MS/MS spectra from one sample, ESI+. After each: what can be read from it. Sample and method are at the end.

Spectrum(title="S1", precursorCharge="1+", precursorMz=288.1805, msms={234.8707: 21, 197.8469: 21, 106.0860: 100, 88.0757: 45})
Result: The ion is C14H26NO5+. Elutes at 850 s. Collision energy 30.

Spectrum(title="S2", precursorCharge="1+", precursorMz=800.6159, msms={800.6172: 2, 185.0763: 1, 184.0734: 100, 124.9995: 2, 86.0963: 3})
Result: C45H87NO8P+; most likely C45H86NO8P as [M+H]+. No structure assigned. Likely class: Glycerophospholipids. Elutes at 850 s. Collision energy 30.

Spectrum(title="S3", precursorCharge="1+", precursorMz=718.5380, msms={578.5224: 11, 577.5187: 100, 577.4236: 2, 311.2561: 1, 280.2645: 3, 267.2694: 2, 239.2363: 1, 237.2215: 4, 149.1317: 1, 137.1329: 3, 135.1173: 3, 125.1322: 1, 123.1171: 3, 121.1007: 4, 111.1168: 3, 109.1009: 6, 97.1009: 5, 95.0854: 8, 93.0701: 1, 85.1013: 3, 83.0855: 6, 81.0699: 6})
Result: Fragment formulas: 577.5187 C37H69O4+, 95.0854 C7H11+. PE 34:1, C39H76NO8P, [M+H]+; phosphatidylethanolamine by its class-specific fragments. Elutes at 850 s. Collision energy 30.

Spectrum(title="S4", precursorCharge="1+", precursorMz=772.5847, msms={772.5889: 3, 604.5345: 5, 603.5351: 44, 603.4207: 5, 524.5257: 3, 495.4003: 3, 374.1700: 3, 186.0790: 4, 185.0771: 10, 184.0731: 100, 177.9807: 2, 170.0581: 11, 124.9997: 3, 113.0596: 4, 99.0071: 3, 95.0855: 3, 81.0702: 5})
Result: The ion is C43H83NO8P+. Likely class: Glycerophospholipids. Elutes at 851 s. Collision energy 30.

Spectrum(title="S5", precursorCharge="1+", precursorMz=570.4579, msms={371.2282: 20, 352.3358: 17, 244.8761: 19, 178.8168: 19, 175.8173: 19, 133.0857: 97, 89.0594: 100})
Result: Fragment formulas: 133.0857 C6H13O3+, 89.0594 C4H9O2+. C29H64NO9+; most likely C29H60O9 as [M+NH4]+. No structure assigned. Elutes at 851 s. Collision energy 30.
Structure candidates for C29H60O9 [M+NH4]+, most likely first: 0.26 CCCCCCCCCCCC(C)OCCOCCOCCOCCOCCOCCOCCOCCO; 0.14 CCCCCCCCCCCCCOCCOCCOCCOCCOCCOCCOCCOCCO; 0.04 CCCCCCCCCCC(CC)OCCOCCOCCOCCOCCOCCOCCOCCO (in silico); 0.03 CCCCCCC(CCCCCC)OCCOCCOCCOCCOCCOCCOCCOCCO (in silico); 0.53 not listed

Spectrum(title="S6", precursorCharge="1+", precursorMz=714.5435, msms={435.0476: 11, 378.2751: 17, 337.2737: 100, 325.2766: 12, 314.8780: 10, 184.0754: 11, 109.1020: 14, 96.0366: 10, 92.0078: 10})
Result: Peaks explained: 378.2751 C19H41NO4P+, 337.2737 C21H37O3+, 109.1020 C8H13+. The ion is C40H77NO7P+. Likely class: Glycerophospholipids. Elutes at 851 s. Collision energy 30.

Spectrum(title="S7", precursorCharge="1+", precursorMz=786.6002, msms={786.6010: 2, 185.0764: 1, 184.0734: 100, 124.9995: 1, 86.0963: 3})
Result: The ion is C44H85NO8P+. Likely class: Glycerophospholipids. Elutes at 852 s. Collision energy 30.

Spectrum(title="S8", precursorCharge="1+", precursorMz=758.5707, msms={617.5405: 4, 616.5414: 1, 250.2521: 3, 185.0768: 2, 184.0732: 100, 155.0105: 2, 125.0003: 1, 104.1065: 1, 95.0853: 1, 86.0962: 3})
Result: Lipid PC 34:2 (C42H80NO8P, [M+H]+); chains and positions are not fixed. Elutes at 852 s. Collision energy 30.

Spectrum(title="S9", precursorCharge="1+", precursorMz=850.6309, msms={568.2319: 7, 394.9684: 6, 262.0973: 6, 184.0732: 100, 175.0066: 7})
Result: The ion is C49H89NO8P+. Likely class: Glycerophospholipids. Elutes at 852 s. Collision energy 30.

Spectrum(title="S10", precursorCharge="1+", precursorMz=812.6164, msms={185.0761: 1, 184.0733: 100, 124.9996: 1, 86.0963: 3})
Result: Lipid PC 38:3 (C46H86NO8P, [M+H]+); chains and positions are not fixed. Elutes at 853 s. Collision energy 30.

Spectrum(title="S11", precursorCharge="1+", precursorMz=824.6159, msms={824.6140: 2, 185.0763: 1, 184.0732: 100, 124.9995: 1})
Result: C47H87NO8P+; most likely C47H86NO8P as [M+H]+. No structure assigned. Likely class: Glycerophospholipids. Elutes at 853 s. Collision energy 30.

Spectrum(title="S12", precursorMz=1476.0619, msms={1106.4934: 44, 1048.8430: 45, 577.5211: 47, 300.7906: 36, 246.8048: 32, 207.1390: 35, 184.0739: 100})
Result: Not annotated. Elutes at 856 s. Collision energy 30.

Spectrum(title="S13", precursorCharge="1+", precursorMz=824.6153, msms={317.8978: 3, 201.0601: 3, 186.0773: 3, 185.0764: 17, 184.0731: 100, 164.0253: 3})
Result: The ion is C47H87NO8P+. Likely class: Glycerophospholipids. Elutes at 856 s. Collision energy 30.

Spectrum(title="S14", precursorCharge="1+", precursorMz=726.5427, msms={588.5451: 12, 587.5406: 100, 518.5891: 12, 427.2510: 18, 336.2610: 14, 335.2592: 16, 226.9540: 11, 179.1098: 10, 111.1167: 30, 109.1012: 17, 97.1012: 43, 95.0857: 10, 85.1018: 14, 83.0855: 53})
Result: Fragments: 111.1167 C8H15+, 109.1012 C8H13+, 97.1012 C7H13+, 95.0857 C7H11+, 85.1018 C6H13+, 83.0855 C6H11+. C41H77NO7P+; most likely C41H76NO7P as [M+H]+. No structure assigned. Likely class: Glycerophospholipids. Elutes at 856 s. Collision energy 30.

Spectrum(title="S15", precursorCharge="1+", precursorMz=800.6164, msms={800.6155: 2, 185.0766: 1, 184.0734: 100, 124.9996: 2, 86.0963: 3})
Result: C45H87NO8P+; most likely C45H86NO8P as [M+H]+. No structure assigned. Likely class: Glycerophospholipids. Elutes at 856 s. Collision energy 30.

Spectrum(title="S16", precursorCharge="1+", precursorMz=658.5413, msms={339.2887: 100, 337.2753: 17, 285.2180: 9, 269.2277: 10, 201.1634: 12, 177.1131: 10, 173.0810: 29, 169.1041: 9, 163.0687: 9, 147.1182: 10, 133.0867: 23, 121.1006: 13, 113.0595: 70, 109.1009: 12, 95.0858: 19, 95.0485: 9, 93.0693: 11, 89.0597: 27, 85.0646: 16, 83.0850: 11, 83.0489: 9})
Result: Fragment formulas: 339.2887 C21H39O3+, 173.0810 C8H13O4+, 113.0595 C6H9O2+. C41H72NO5+; most likely C41H68O5 as [M+NH4]+. No structure assigned. Likely class: Glycerolipids. Elutes at 857 s. Collision energy 30.

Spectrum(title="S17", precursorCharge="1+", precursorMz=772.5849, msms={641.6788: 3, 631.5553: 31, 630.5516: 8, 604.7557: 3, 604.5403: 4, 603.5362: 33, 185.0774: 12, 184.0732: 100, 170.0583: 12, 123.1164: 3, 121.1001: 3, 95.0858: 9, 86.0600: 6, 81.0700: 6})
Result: Peaks explained: 184.0732 C5H15NO4P+, 170.0583 C4H13NO4P+, 95.0858 C7H11+, 86.0600 C4H8NO+. The ion is C43H83NO8P+. Likely class: Glycerophospholipids. Elutes at 857 s. Collision energy 30.

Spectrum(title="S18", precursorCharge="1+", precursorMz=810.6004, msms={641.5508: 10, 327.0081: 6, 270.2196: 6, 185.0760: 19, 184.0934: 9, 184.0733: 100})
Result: Fragment formulas: 641.5508 C42H73O4+, 184.0733 C5H15NO4P+. Fragments are those of a phosphatidylcholine. Mass fits PC 38:4, C46H84NO8P, as [M+H]+. Only the total of carbons and double bonds is known. Elutes at 857 s. Collision energy 30.

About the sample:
Mass spectrometer: Thermo Orbitrap ID-X Tribrid
Sample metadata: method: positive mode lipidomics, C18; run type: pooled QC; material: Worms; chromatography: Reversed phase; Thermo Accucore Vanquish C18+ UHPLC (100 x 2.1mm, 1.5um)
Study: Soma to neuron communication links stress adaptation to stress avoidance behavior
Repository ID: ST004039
